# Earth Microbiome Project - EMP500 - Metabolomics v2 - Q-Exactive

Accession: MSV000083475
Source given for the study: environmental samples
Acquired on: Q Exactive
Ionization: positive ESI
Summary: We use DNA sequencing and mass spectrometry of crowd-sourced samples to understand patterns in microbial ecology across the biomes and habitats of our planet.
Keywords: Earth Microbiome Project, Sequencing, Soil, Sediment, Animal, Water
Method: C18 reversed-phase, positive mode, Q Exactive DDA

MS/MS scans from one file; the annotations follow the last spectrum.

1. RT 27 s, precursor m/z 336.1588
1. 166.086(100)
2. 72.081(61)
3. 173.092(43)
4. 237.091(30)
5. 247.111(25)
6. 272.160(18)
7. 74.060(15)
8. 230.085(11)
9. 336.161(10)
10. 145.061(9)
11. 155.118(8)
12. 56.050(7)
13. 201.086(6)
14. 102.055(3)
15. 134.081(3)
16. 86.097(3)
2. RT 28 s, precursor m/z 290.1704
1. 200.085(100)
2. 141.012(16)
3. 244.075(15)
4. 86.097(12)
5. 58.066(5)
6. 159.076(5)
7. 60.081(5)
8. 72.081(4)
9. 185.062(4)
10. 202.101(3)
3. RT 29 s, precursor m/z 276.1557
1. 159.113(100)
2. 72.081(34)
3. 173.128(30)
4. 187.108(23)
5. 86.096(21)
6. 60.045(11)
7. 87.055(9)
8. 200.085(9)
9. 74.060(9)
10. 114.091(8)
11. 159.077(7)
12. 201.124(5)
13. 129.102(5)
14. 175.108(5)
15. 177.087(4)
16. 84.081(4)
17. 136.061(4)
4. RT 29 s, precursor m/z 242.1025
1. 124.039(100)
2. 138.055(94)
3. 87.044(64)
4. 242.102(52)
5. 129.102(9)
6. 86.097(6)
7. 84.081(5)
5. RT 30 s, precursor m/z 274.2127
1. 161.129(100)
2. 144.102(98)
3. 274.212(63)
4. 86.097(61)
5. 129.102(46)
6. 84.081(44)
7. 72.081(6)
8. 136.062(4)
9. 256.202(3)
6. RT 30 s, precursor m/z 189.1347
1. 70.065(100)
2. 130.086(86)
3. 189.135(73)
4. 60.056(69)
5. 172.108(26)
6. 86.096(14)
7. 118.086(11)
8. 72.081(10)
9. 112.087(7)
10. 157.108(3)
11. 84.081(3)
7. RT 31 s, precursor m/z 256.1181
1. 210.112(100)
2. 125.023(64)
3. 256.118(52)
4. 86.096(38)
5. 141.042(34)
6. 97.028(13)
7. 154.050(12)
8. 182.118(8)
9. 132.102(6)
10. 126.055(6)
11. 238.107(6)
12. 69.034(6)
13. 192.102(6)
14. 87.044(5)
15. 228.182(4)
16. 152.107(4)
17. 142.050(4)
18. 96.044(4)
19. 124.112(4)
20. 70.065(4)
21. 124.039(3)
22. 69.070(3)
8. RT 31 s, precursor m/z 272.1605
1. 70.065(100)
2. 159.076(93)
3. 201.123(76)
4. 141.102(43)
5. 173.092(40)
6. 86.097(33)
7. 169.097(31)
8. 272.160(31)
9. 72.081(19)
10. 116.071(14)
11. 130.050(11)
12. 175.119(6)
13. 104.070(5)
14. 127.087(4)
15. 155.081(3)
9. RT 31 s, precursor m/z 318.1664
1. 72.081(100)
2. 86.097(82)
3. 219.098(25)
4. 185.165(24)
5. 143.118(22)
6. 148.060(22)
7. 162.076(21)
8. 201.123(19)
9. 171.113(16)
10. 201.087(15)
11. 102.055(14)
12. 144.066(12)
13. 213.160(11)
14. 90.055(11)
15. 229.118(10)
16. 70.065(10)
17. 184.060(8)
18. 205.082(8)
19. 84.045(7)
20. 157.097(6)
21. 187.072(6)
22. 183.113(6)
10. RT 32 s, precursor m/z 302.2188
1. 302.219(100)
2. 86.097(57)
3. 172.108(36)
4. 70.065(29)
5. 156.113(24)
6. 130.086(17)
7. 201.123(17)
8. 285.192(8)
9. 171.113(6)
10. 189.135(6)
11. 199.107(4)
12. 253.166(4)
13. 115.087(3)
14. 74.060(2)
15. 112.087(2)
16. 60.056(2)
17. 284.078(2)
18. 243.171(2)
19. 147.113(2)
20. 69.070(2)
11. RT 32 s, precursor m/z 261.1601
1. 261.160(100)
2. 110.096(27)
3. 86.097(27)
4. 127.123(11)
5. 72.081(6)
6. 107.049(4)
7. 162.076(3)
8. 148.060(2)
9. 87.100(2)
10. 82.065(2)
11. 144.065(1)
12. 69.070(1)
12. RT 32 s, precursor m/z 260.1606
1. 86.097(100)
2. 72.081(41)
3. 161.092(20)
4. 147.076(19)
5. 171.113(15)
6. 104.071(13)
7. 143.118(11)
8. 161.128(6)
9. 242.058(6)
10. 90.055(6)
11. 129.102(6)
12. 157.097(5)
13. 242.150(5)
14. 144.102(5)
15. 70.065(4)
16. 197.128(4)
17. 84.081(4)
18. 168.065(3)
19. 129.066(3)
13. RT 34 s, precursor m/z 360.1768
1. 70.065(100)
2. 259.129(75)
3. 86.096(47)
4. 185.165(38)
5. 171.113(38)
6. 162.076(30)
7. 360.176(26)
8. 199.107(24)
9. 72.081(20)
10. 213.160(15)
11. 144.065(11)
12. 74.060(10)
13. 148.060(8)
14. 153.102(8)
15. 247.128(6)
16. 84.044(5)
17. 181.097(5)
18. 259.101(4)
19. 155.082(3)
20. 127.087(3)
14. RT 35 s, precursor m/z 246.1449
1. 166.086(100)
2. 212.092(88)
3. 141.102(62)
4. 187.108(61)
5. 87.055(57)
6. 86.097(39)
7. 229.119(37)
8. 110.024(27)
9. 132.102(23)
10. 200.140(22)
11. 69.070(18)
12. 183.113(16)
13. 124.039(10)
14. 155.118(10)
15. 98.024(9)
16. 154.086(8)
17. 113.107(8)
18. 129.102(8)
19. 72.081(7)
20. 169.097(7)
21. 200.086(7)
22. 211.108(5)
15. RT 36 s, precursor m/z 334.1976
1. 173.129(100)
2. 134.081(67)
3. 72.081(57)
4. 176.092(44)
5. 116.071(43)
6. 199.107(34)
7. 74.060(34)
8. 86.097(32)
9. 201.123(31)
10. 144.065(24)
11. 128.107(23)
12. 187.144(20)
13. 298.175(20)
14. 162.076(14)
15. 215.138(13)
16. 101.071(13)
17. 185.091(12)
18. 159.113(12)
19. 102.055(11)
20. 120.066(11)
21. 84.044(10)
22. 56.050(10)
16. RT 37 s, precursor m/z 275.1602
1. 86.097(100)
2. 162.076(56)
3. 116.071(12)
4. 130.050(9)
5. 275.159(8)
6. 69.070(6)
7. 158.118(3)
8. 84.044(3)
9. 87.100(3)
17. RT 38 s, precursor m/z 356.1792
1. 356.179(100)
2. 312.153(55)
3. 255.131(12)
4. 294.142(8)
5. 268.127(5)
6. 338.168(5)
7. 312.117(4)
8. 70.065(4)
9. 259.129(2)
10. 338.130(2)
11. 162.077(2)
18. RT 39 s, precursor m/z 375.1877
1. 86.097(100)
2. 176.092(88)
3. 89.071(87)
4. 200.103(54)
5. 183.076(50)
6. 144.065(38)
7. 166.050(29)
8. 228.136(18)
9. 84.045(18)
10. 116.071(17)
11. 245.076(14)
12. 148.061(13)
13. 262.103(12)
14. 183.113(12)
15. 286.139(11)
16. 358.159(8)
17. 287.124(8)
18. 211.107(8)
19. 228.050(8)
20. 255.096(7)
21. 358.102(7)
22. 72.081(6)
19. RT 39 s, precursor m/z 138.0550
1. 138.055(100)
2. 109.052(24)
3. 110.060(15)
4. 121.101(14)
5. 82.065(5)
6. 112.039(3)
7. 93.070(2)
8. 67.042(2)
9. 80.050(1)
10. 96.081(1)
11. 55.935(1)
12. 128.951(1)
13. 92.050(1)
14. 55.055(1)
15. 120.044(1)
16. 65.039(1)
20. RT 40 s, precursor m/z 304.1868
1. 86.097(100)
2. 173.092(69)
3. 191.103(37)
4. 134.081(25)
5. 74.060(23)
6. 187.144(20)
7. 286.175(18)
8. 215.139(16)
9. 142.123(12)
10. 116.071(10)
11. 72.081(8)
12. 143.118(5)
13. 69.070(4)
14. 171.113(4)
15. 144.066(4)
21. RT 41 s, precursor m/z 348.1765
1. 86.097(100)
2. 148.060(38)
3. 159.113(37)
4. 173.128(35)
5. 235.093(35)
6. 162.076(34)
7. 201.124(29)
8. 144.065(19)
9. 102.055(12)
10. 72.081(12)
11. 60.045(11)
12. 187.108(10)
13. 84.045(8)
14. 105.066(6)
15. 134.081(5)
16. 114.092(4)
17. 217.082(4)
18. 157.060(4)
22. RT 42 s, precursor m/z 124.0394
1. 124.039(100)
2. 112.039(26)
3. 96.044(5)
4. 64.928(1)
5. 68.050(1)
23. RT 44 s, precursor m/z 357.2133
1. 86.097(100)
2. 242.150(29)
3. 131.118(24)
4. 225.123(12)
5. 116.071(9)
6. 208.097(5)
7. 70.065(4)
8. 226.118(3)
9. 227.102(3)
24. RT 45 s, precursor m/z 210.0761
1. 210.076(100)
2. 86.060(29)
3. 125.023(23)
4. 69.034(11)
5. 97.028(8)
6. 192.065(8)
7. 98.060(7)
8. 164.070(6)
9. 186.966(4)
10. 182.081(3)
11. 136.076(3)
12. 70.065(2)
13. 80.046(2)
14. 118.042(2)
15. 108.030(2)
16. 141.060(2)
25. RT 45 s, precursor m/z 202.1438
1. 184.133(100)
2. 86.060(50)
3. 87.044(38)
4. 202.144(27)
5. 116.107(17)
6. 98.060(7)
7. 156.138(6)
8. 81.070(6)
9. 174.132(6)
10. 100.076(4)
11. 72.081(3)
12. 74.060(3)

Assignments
1 (336.1588): Likely formula C13H25N3O5S ([M+H]+, ion C13H26N3O5S+).
Peak formulas, by exact mass: m/z 56.050 C3H6N+; m/z 72.081 C4H10N+; m/z 74.060 C3H8NO+; m/z 145.061 C5H9N2O3+; m/z 155.118 C8H15N2O+; m/z 166.086 C9H12NO2+; m/z 173.092 C7H13N2O3+; m/z 201.086 C8H13N2O4+; m/z 230.085 C10H16NO3S+; m/z 237.091 C8H17N2O4S+; m/z 247.111 C10H19N2O3S+; m/z 272.160 C12H22N3O4+; m/z 336.161 precursor
2 (290.1704): Not annotated.
3 (276.1557): Likely formula C11H21N3O5 ([M+H]+, ion C11H22N3O5+).
Peak formulas, by exact mass: m/z 60.045 C2H6NO+; m/z 72.081 C4H10N+; m/z 74.060 C3H8NO+; m/z 84.081 C5H10N+; m/z 86.096 C5H12N+; m/z 87.055 C3H7N2O+; m/z 114.091 C6H12NO+; m/z 129.102 C6H13N2O+; m/z 159.077 C6H11N2O3+; m/z 159.113 C7H15N2O2+; m/z 173.128 C8H17N2O2+; m/z 175.108 C7H15N2O3+; m/z 177.087 C6H13N2O4+; m/z 187.108 C8H15N2O3+
4 (242.1025): Composition C11H16NO5+; not identified further. Another ion of the same compound would help confirm this.
Peak formulas, by exact mass: m/z 84.081 C5H10N+; m/z 86.097 C5H12N+; m/z 87.044 C4H7O2+; m/z 124.039 C6H6NO2+; m/z 138.055 C7H8NO2+; m/z 242.102 precursor
5 (274.2127): Level 3: related to the [M+H]+ ion of isoleucyl-lysine, CCC(C)C(N)C(=O)NC(CCCCN)C(=O)O, with +CH2 (+14.0157 Da). So [M+H]+ of C13H27N3O3. Suggests one more CH2 (methylated form or homolog). Treat the relationship as a lead only.
Peak formulas, by exact mass: m/z 72.081 C4H10N+; m/z 84.081 C5H10N+; m/z 86.097 C5H12N+; m/z 129.102 C6H13N2O+; m/z 144.102 C7H14NO2+; m/z 161.129 C7H17N2O2+; m/z 256.202 C13H26N3O2+; m/z 274.212 precursor
6 (189.1347): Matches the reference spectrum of Arginine methyl ester. Formula C7H16N4O2, ion [M+H]+, structure COC(=O)C(N)CCCN=C(N)N. Isomers are not excluded.
Peak formulas, by exact mass: m/z 70.065 C4H8N+; m/z 112.087 C5H10N3+; m/z 130.086 C6H12NO2+ (*CCCC(N)C(=O)OC); m/z 157.108 C6H13N4O+; m/z 172.108 C7H14N3O2+; m/z 189.135 precursor
7 (256.1181): Likely formula C12H17NO5 ([M+H]+, ion C12H18NO5+).
Peak formulas, by exact mass: m/z 69.034 C4H5O+; m/z 86.096 C5H12N+; m/z 87.044 C4H7O2+; m/z 97.028 C5H5O2+; m/z 125.023 C6H5O3+; m/z 126.055 C6H8NO2+; m/z 132.102 C6H14NO2+; m/z 141.042 C6H7NO3+•; m/z 142.050 C6H8NO3+; m/z 152.107 C9H14NO+; m/z 154.050 C7H8NO3+; m/z 182.118 C10H16NO2+; m/z 192.102 C11H14NO2+; m/z 210.112 C11H16NO3+; m/z 238.107 C12H16NO4+; m/z 256.118 precursor
8 (272.1605): Likely formula C12H21N3O4 ([M+H]+, ion C12H22N3O4+).
Peak formulas, by exact mass: m/z 70.065 C4H8N+; m/z 72.081 C4H10N+; m/z 86.097 C5H12N+; m/z 104.070 C4H10NO2+; m/z 116.071 C5H10NO2+; m/z 127.087 C6H11N2O+; m/z 130.050 C5H8NO3+; m/z 141.102 C7H13N2O+; m/z 159.076 C6H11N2O3+; m/z 169.097 C8H13N2O2+; m/z 173.092 C7H13N2O3+; m/z 201.123 C9H17N2O3+; m/z 272.160 precursor
9 (318.1664): Likely formula C13H23N3O6 ([M+H]+, ion C13H24N3O6+).
Chance of each structure for C13H23N3O6 [M+H]+: Ala-Val-Glu, CC(N)C(=O)NC(C(=O)NC(CCC(=O)O)C(=O)O)C(C)C: 8%; Val-Ala-Glu, CC(NC(=O)C(N)C(C)C)C(=O)NC(CCC(=O)O)C(=O)O: 7%; Gly-Ile-Glu, CCC(C)C(NC(=O)CN)C(=O)NC(CCC(=O)O)C(=O)O: 3%; none of these: 82%
Peak formulas, by exact mass: m/z 70.065 C4H8N+; m/z 72.081 C4H10N+; m/z 84.045 C4H6NO+; m/z 86.097 C5H12N+; m/z 90.055 C3H8NO2+; m/z 102.055 C4H8NO2+; m/z 143.118 C7H15N2O+; m/z 144.066 C6H10NO3+; m/z 148.060 C5H10NO4+; m/z 157.097 C7H13N2O2+; m/z 162.076 C6H12NO4+; m/z 171.113 C8H15N2O2+; m/z 183.113 C9H15N2O2+; m/z 184.060 C8H10NO4+; m/z 185.165 C10H21N2O+; m/z 187.072 C7H11N2O4+; m/z 201.087 C8H13N2O4+; m/z 201.123 C9H17N2O3+; m/z 205.082 C7H13N2O5+; m/z 213.160 C11H21N2O2+; m/z 219.098 C8H15N2O5+; m/z 229.118 C10H17N2O4+
10 (302.2188): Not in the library, but it fragments like isoleucylarginine (CCC(C)C(N)C(=O)NC(CCCN=C(N)N)C(=O)O) offset by +14.0157 = +CH2. That gives C13H27N5O3 ([M+H]+). The link is tentative.
Peak formulas, by exact mass: m/z 69.070 C5H9+; m/z 70.065 C4H8N+; m/z 86.097 C5H12N+; m/z 112.087 C5H10N3+; m/z 115.087 C5H11N2O+; m/z 130.086 C6H12NO2+; m/z 156.113 C7H14N3O+; m/z 172.108 C7H14N3O2+; m/z 189.135 C7H17N4O2+; m/z 201.123 C9H17N2O3+; m/z 243.171 C12H23N2O3+; m/z 253.166 C12H21N4O2+; m/z 302.219 precursor
11 (261.1601): Likely formula C15H20N2O2 ([M+H]+, ion C15H21N2O2+). Likely class: Benzene and substituted derivatives.
Peak formulas, by exact mass: m/z 72.081 C4H10N+; m/z 82.065 C5H8N+; m/z 86.097 C5H12N+; m/z 107.049 C7H7O+; m/z 110.096 C7H12N+; m/z 127.123 C7H15N2+; m/z 261.160 precursor
12 (260.1606): Level 3: related to the [M+H]+ ion of Leu-Glu, CC(C)CC(N)C(=O)NC(CCC(=O)O)C(=O)O, with +HN -O (-0.9840 Da). Ion C11H22N3O4+, neutral C11H21N3O4. The formula is firmer than the structure.
Peak formulas, by exact mass: m/z 70.065 C4H8N+; m/z 72.081 C4H10N+; m/z 84.081 C5H10N+; m/z 86.097 C5H12N+; m/z 129.066 C5H9N2O2+; m/z 129.102 C6H13N2O+; m/z 143.118 C7H15N2O+; m/z 147.076 C5H11N2O3+; m/z 161.092 C6H13N2O3+; m/z 171.113 C8H15N2O2+; m/z 242.150 C11H20N3O3+
13 (360.1768): Likely formula C15H25N3O7 ([M+H]+, ion C15H26N3O7+).
Peak formulas, by exact mass: m/z 70.065 C4H8N+; m/z 72.081 C4H10N+; m/z 74.060 C3H8NO+; m/z 84.044 C4H6NO+; m/z 86.096 C5H12N+; m/z 144.065 C6H10NO3+; m/z 148.060 C5H10NO4+; m/z 153.102 C8H13N2O+; m/z 162.076 C6H12NO4+; m/z 171.113 C8H15N2O2+; m/z 181.097 C9H13N2O2+; m/z 185.165 C10H21N2O+; m/z 199.107 C9H15N2O3+; m/z 213.160 C11H21N2O2+; m/z 247.128 C10H19N2O5+; m/z 259.129 C11H19N2O5+; m/z 360.176 precursor
14 (246.1449): Likely formula C10H19N3O4 ([M+H]+, ion C10H20N3O4+).
Chance of each structure for C10H19N3O4 [M+H]+: Asparaginyl-Isoleucine, CCC(C)C(NC(=O)C(N)CC(N)=O)C(=O)O: 18%; Asn-Leu, CC(C)CC(NC(=O)C(N)CC(N)=O)C(=O)O: 4%; none of these: 78%
Peak formulas, by exact mass: m/z 69.070 C5H9+; m/z 72.081 C4H10N+; m/z 86.097 C5H12N+; m/z 87.055 C3H7N2O+; m/z 98.024 C4H4NO2+; m/z 110.024 C5H4NO2+; m/z 113.107 C6H13N2+; m/z 124.039 C6H6NO2+; m/z 129.102 C6H13N2O+; m/z 132.102 C6H14NO2+; m/z 141.102 C7H13N2O+; m/z 154.086 C8H12NO2+; m/z 155.118 C8H15N2O+; m/z 166.086 C9H12NO2+; m/z 169.097 C8H13N2O2+; m/z 183.113 C9H15N2O2+; m/z 187.108 C8H15N2O3+; m/z 200.140 C9H18N3O2+; m/z 211.108 C10H15N2O3+; m/z 229.119 C10H17N2O4+
15 (334.1976): Likely formula C14H27N3O6 ([M+H]+, ion C14H28N3O6+).
Peak formulas, by exact mass: m/z 56.050 C3H6N+; m/z 72.081 C4H10N+; m/z 74.060 C3H8NO+; m/z 84.044 C4H6NO+; m/z 86.097 C5H12N+; m/z 101.071 C4H9N2O+; m/z 102.055 C4H8NO2+; m/z 116.071 C5H10NO2+; m/z 120.066 C4H10NO3+; m/z 128.107 C7H14NO+; m/z 134.081 C5H12NO3+; m/z 144.065 C6H10NO3+; m/z 159.113 C7H15N2O2+; m/z 162.076 C6H12NO4+; m/z 173.129 C8H17N2O2+; m/z 176.092 C7H14NO4+; m/z 185.091 C8H13N2O3+; m/z 187.144 C9H19N2O2+; m/z 199.107 C9H15N2O3+; m/z 201.123 C9H17N2O3+; m/z 215.138 C10H19N2O3+; m/z 298.175 C14H24N3O4+
16 (275.1602): Likely formula C12H22N2O5 ([M+H]+, ion C12H23N2O5+).
Peak formulas, by exact mass: m/z 69.070 C5H9+; m/z 86.097 C5H12N+; m/z 116.071 C5H10NO2+; m/z 130.050 C5H8NO3+; m/z 162.076 C6H12NO4+; m/z 275.159 precursor
17 (356.1792): Likely formula C14H27N3O6 ([M+Na]+, ion C14H27N3NaO6+).
Peak formulas, by exact mass: m/z 70.065 C4H8N+; m/z 255.131 C10H20N2NaO4+; m/z 268.127 C10H19N3NaO4+; m/z 294.142 C12H21N3NaO4+; m/z 312.117 C11H19N3NaO6+; m/z 312.153 C12H23N3NaO5+; m/z 338.168 C14H25N3NaO5+; m/z 356.179 precursor
18 (375.1877): Likely formula C15H26N4O7 ([M+H]+, ion C15H27N4O7+).
Peak formulas, by exact mass: m/z 72.081 C4H10N+; m/z 84.045 C4H6NO+; m/z 86.097 C5H12N+; m/z 89.071 C3H9N2O+; m/z 116.071 C5H10NO2+; m/z 144.065 C6H10NO3+; m/z 148.061 C5H10NO4+; m/z 166.050 C8H8NO3+; m/z 176.092 C7H14NO4+; m/z 183.076 C8H11N2O3+; m/z 183.113 C9H15N2O2+; m/z 200.103 C8H14N3O3+; m/z 211.107 C10H15N2O3+; m/z 228.050 C9H10NO6+; m/z 245.076 C9H13N2O6+; m/z 262.103 C9H16N3O6+; m/z 286.139 C12H20N3O5+; m/z 287.124 C12H19N2O6+
19 (138.0550): Composition C7H8NO2+; not identified further.
Peak formulas, by exact mass: m/z 80.050 C5H6N+; m/z 82.065 C5H8N+; m/z 109.052 C6H7NO+•; m/z 110.060 C6H8NO+; m/z 112.039 C5H6NO2+; m/z 138.055 precursor
20 (304.1868): Likely formula C13H25N3O5 ([M+H]+, ion C13H26N3O5+).
Chance of each structure for C13H25N3O5 [M+H]+: Ile-Thr-Ala, CCC(C)C(N)C(=O)NC(C(=O)NC(C)C(=O)O)C(C)O: 45%; Leu-Thr-Ala, CC(C)CC(N)C(=O)NC(C(=O)NC(C)C(=O)O)C(C)O: 6%; none of these: 49%
Peak formulas, by exact mass: m/z 69.070 C5H9+; m/z 72.081 C4H10N+; m/z 74.060 C3H8NO+; m/z 86.097 C5H12N+; m/z 116.071 C5H10NO2+; m/z 134.081 C5H12NO3+; m/z 142.123 C8H16NO+; m/z 143.118 C7H15N2O+; m/z 171.113 C8H15N2O2+; m/z 173.092 C7H13N2O3+; m/z 187.144 C9H19N2O2+; m/z 191.103 C7H15N2O4+; m/z 215.139 C10H19N2O3+; m/z 286.175 C13H24N3O4+
21 (348.1765): Likely formula C14H25N3O7 ([M+H]+, ion C14H26N3O7+).
Chance of each structure for C14H25N3O7 [M+H]+: Ile-Ser-Glu, CCC(C)C(N)C(=O)NC(CO)C(=O)NC(CCC(=O)O)C(=O)O: 10%; Leu-Ser-Glu, CC(C)CC(N)C(=O)NC(CO)C(=O)NC(CCC(=O)O)C(=O)O: 6%; none of these: 84%
Peak formulas, by exact mass: m/z 60.045 C2H6NO+; m/z 72.081 C4H10N+; m/z 84.045 C4H6NO+; m/z 86.097 C5H12N+; m/z 102.055 C4H8NO2+; m/z 105.066 C3H9N2O2+; m/z 114.092 C6H12NO+; m/z 134.081 C5H12NO3+; m/z 144.065 C6H10NO3+; m/z 148.060 C5H10NO4+; m/z 159.113 C7H15N2O2+; m/z 162.076 C6H12NO4+; m/z 173.128 C8H17N2O2+; m/z 187.108 C8H15N2O3+; m/z 201.124 C9H17N2O3+; m/z 235.093 C8H15N2O6+
22 (124.0394): Composition C6H6NO2+; not identified further.
Chance of each structure for C6H5NO2 [M+H]+: 5-hydroxypyridine-2-carbaldehyde, O=Cc1ccc(O)cn1: 10%; 3-hydroxypyridine-2-carbaldehyde, O=Cc1ncccc1O: 4%; 4-oxo-1H-pyridine-2-carbaldehyde, O=Cc1cc(=O)cc[nH]1: 4%; [1,3]dioxolo[4,5-b]pyridine, c1cnc2c(c1)OCO2: 4%; none of these: 78%
Peak formulas, by exact mass: m/z 96.044 C5H6NO+; m/z 124.039 precursor
23 (357.2133): Likely formula C16H28N4O5 ([M+H]+, ion C16H29N4O5+).
Chance of each structure for C16H28N4O5 [M+H]+: Ile-Gln-Pro, CCC(C)C(N)C(=O)NC(CCC(N)=O)C(=O)N1CCCC1C(=O)O: 29%; Leu-Gln-Pro, CC(C)CC(N)C(=O)NC(CCC(N)=O)C(=O)N1CCCC1C(=O)O: 6%; none of these: 65%
Peak formulas, by exact mass: m/z 86.097 C5H12N+; m/z 116.071 C5H10NO2+; m/z 131.118 C6H15N2O+; m/z 208.097 C11H14NO3+; m/z 225.123 C11H17N2O3+; m/z 242.150 C11H20N3O3+
24 (210.0761): Likely formula C10H11NO4 ([M+H]+, ion C10H12NO4+).
Chance of each structure for C10H11NO4 [M+H]+: O=C1CCCN1Cc1cc(=O)c(O)co1 (in silico): 17%; none of these: 83%
Peak formulas, by exact mass: m/z 69.034 C4H5O+; m/z 70.065 C4H8N+; m/z 86.060 C4H8NO+; m/z 97.028 C5H5O2+; m/z 98.060 C5H8NO+; m/z 125.023 C6H5O3+; m/z 136.076 C8H10NO+; m/z 164.070 C9H10NO2+; m/z 182.081 C9H12NO3+; m/z 192.065 C10H10NO3+; m/z 210.076 precursor
25 (202.1438): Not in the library, but it fragments like a known compound (CCCCCCNCCCC(=O)O) offset by +13.9793 = +O -H2. That gives C10H19NO3 ([M+H]+). Suggests CH2 oxidized to a carbonyl. The formula is firmer than the structure.
Peak formulas, by exact mass: m/z 86.060 C4H8NO+; m/z 87.044 C4H7O2+; m/z 100.076 C5H10NO+; m/z 116.107 C6H14NO+; m/z 156.138 C9H18NO+; m/z 184.133 C10H18NO2+; m/z 202.144 precursor
